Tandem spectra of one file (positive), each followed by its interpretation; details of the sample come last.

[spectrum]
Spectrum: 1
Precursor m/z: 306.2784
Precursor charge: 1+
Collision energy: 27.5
55.0550 <6%> "C4H7+";
67.0549 <9%> "C5H7+";
69.0706 <7%> "C5H9+";
79.0548 <2%> "C6H7+";
81.0704 <7%> "C6H9+";
83.0860 <3%> "C6H11+";
85.0527 <2%>;
91.0547 <1%> "C7H7+";
93.0702 <2%> "C7H9+";
95.0859 <5%> "C7H11+";
97.1015 <1%> "C7H13+";
98.0604 <14%> "C5H8NO+";
107.0859 <1%> "C8H11+";
109.1014 <2%> "C8H13+";
112.0759 <2%> "C6H10NO+";
137.0594 <5%>;
208.1689 <1%> "C13H22NO+";
306.2784 <100%> "C20H36NO+ (precursor)"
Interpretation: C20H36NO+; most likely C20H35NO as [M+H]+. No structure assigned.
Ranked candidates for C20H35NO [M+H]+: 2-[(8Z,11Z)-heptadeca-8,11-dienyl]-4,5-dihydro-1,3-oxazole, CCCCCC=CCC=CCCCCCCCC1=NCCO1: 0.49 | not listed: 0.51

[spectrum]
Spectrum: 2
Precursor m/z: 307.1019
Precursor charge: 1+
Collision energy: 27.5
53.0394 <4%>;
57.0344 <4%> "C3H5O+";
69.0342 <26%> "C4H5O+";
71.0498 <7%> "C4H7O+";
73.0291 <4%> "C3H5O2+";
81.0341 <23%> "C5H5O+";
85.0290 <84%> "C4H5O2+";
97.0288 <19%> "C5H5O2+";
99.0445 <44%> "C5H7O2+";
103.0393 <84%> "C4H7O3+";
109.0287 <21%> "C6H5O2+";
127.0390 <100%> "C6H7O3+";
145.0495 <36%> "C6H9O4+";
163.0601 <9%> "C6H11O5+";
187.0601 <17%> "C8H11O5+";
205.0707 <11%> "C8H13O6+";
271.0817 <4%>
Interpretation: Composition C12H19O9+; not identified further.

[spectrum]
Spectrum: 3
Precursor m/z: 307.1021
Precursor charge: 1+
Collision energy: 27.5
53.0394 <5%> "C4H5+";
57.0342 <4%> "C3H5O+";
61.0292 <5%> "C2H5O2+";
69.0342 <29%> "C4H5O+";
71.0499 <8%> "C4H7O+";
81.0341 <17%> "C5H5O+";
84.0813 <4%>;
85.0289 <100%> "C4H5O2+";
97.0288 <35%> "C5H5O2+";
99.0444 <39%> "C5H7O2+";
103.0393 <78%> "C4H7O3+";
109.0286 <17%> "C6H5O2+";
127.0390 <96%> "C6H7O3+";
145.0494 <40%> "C6H9O4+";
163.0601 <12%> "C6H11O5+";
187.0602 <9%> "C8H11O5+";
191.0810 <13%>;
205.0705 <10%> "C8H13O6+"
Interpretation: Composition C12H19O9+; not identified further.

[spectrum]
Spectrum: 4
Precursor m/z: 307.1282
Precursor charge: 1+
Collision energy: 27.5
84.0813 <5%> "C5H10N+";
127.0392 <2%> "C6H7O3+";
174.0911 <2%> "C11H12NO+";
178.0861 <11%> "C10H12NO2+";
188.0705 <3%> "C11H10NO2+";
201.1025 <2%> "C12H13N2O+";
202.0858 <4%> "C12H12NO2+";
205.0973 <3%> "C11H13N2O2+";
206.0807 <2%> "C11H12NO3+";
216.1031 <2%> "C13H14NO2+";
219.1129 <4%> "C12H15N2O2+";
229.0976 <5%> "C13H13N2O2+";
230.0809 <3%> "C13H12NO3+";
244.0962 <4%> "C14H14NO3+";
247.1075 <10%> "C13H15N2O3+";
265.1179 <11%> "C13H17N2O4+";
289.1178 <14%> "C15H17N2O4+";
307.1283 <100%> "C15H19N2O5+ (precursor)"
Interpretation: Composition C15H19N2O5+; not identified further.

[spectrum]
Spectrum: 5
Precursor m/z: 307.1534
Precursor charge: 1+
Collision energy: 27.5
67.0549 <5%> "C5H7+";
81.0704 <4%>;
91.0547 <4%>;
131.0855 <6%> "C10H11+";
137.0598 <4%> "C8H9O2+";
159.0803 <10%> "C11H11O+";
187.0751 <15%> "C12H11O2+";
189.0909 <6%> "C12H13O2+";
201.0906 <4%>;
217.0858 <55%> "C13H13O3+";
235.0962 <100%> "C13H15O4+";
236.0996 <4%>;
243.1376 <3%>;
271.1330 <4%> "C17H19O3+";
289.1430 <24%> "C17H21O4+";
307.1537 <35%> "C17H23O5+ (precursor)"
Interpretation: Composition C17H23O5+; not identified further.

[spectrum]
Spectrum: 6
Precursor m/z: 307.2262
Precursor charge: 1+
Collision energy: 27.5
55.0550 <11%> "C4H7+";
67.0549 <14%> "C5H7+";
79.0548 <15%> "C6H7+";
81.0704 <19%> "C6H9+";
91.0546 <24%> "C7H7+";
93.0703 <18%> "C7H9+";
95.0858 <13%> "C7H11+";
105.0701 <26%> "C8H9+";
107.0858 <12%> "C8H11+";
109.0650 <13%> "C7H9O+";
119.0856 <23%> "C9H11+";
131.0855 <10%> "C10H11+";
133.1011 <17%> "C10H13+";
145.1010 <10%> "C11H13+";
147.1166 <12%> "C11H15+";
151.1116 <13%> "C10H15O+";
275.2002 <39%> "C18H27O2+";
307.2262 <100%> "C19H31O3+ (precursor)"
Interpretation: Composition C19H31O3+; not identified further.
Ranked candidates for C19H30O3 [M+H]+: CCC=CCC1C(=O)C=CC1CCCCCCCC(=O)OC: 0.10 | not listed: 0.90

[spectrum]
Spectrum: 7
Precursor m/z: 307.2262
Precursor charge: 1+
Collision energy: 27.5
55.0551 <17%> "C4H7+";
57.0343 <16%> "C3H5O+";
67.0549 <56%> "C5H7+";
69.0707 <10%> "C5H9+";
79.0548 <35%> "C6H7+";
81.0704 <47%> "C6H9+";
91.0545 <16%> "C7H7+";
93.0703 <40%> "C7H9+";
95.0860 <39%> "C7H11+";
105.0701 <9%> "C8H9+";
107.0857 <14%> "C8H11+";
109.1013 <15%> "C8H13+";
121.1012 <19%> "C9H13+";
133.1011 <8%> "C10H13+";
135.1168 <12%> "C10H15+";
145.1009 <6%> "C11H13+";
215.1797 <7%> "C16H23+";
307.2264 <100%> "C19H31O3+ (precursor)"
Interpretation: Composition C19H31O3+; not identified further.

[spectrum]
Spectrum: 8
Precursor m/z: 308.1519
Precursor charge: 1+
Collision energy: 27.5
67.0549 <3%>;
70.0407 <100%>;
81.0704 <3%>;
125.0153 <7%> "C7H6Cl+ chlorobenzyl";
308.1519 <48%> "C16H23ClN3O+ (precursor)"
Interpretation: Level 2: Tebuconazole | C16H22ClN3O | [M+H]+ | CC(C)(C)C(O)(CCc1ccc(Cl)cc1)Cn1cncn1. Belongs to Benzenoids > Benzene and substituted derivatives.

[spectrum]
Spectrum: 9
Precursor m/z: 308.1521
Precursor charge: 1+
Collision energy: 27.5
67.0550 <29%> "C5H7+";
69.0706 <7%> "C5H9+";
71.0499 <71%> "C4H7O+";
81.0704 <27%> "C6H9+";
84.0812 <9%> "C5H10N+";
85.0654 <76%> "C5H9O+";
91.0547 <24%> "C7H7+";
93.0703 <9%> "C7H9+";
105.0702 <20%> "C8H9+";
107.0859 <19%> "C8H11+";
109.1015 <34%> "C8H13+";
122.0272 <9%> "C3H8NO2S+";
133.1012 <55%> "C10H13+";
151.1116 <52%> "C10H15O+";
169.1223 <100%> "C10H17O2+";
187.1326 <14%> "C10H19O3+";
291.1255 <46%> "C13H23O5S+";
308.1528 <36%> "C13H26NO5S+ (precursor)"
Interpretation: Composition C13H26NO5S+; not identified further. Likely class: Carboxylic acids and derivatives.

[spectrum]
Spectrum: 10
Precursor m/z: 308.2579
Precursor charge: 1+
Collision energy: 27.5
67.0550 <2%> "C5H7+";
71.0498 <1%> "C4H7O+";
72.0451 <1%> "C3H6NO+";
79.0548 <1%>;
81.0703 <1%> "C6H9+";
82.0656 <1%>;
93.0704 <1%>;
94.0655 <2%> "C6H8N+";
95.0859 <1%>;
108.0810 <1%>;
124.0756 <2%> "C7H10NO+";
126.0547 <1%> "C6H8NO2+";
136.0757 <1%> "C8H10NO+";
138.0913 <1%> "C8H12NO+";
152.0706 <1%> "C8H10NO2+";
153.0783 <1%>;
154.0861 <21%> "C8H12NO2+";
308.2578 <100%> "C19H34NO2+ (precursor)"
Interpretation: Composition C19H34NO2+; not identified further.

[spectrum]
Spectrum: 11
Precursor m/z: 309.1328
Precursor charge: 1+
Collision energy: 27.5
67.0549 <9%> "C5H7+";
81.0704 <9%> "C6H9+";
109.1014 <10%> "C8H13+";
177.0545 <23%> "C10H9O3+";
193.0494 <9%> "C10H9O4+";
203.0700 <19%> "C12H11O3+";
215.0703 <9%> "C13H11O3+";
217.1223 <9%> "C14H17O2+";
219.0647 <22%> "C12H11O4+";
231.0648 <13%> "C13H11O4+";
233.0807 <13%> "C13H13O4+";
237.0754 <33%> "C12H13O5+";
245.1171 <28%> "C15H17O3+";
249.0750 <10%>;
263.1273 <21%> "C15H19O4+";
273.1120 <11%> "C16H17O4+";
291.1222 <100%> "C16H19O5+";
309.1344 <25%> "C16H21O6+ (precursor)"
Interpretation: C16H21O6+; most likely C16H20O6 as [M+H]+. No structure assigned.

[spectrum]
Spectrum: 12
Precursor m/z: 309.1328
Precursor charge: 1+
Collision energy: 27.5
59.0499 <9%> "C3H7O+";
69.0706 <16%> "C5H9+";
81.0705 <20%> "C6H9+";
83.0861 <8%> "C6H11+";
95.0860 <15%> "C7H11+";
107.0859 <8%> "C8H11+";
123.1169 <8%> "C9H15+";
145.0647 <8%> "C10H9O+";
173.0597 <13%> "C11H9O2+";
175.0752 <11%> "C11H11O2+";
191.0703 <9%> "C11H11O3+";
203.0701 <33%> "C12H11O3+";
221.0807 <100%> "C12H13O4+";
227.1063 <11%> "C15H15O2+";
255.1014 <24%> "C16H15O3+";
273.1118 <53%> "C16H17O4+";
291.1223 <49%> "C16H19O5+";
309.1328 <71%> "C16H21O6+ (precursor)"
Interpretation: C16H21O6+; most likely C16H20O6 as [M+H]+. No structure assigned.

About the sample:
Organism listed for the study: Coriandrum sativum
Instrument: Q Exactive
Project: Reference metabolome of Coriandrum sativum, several tissues, redundant spectra removed
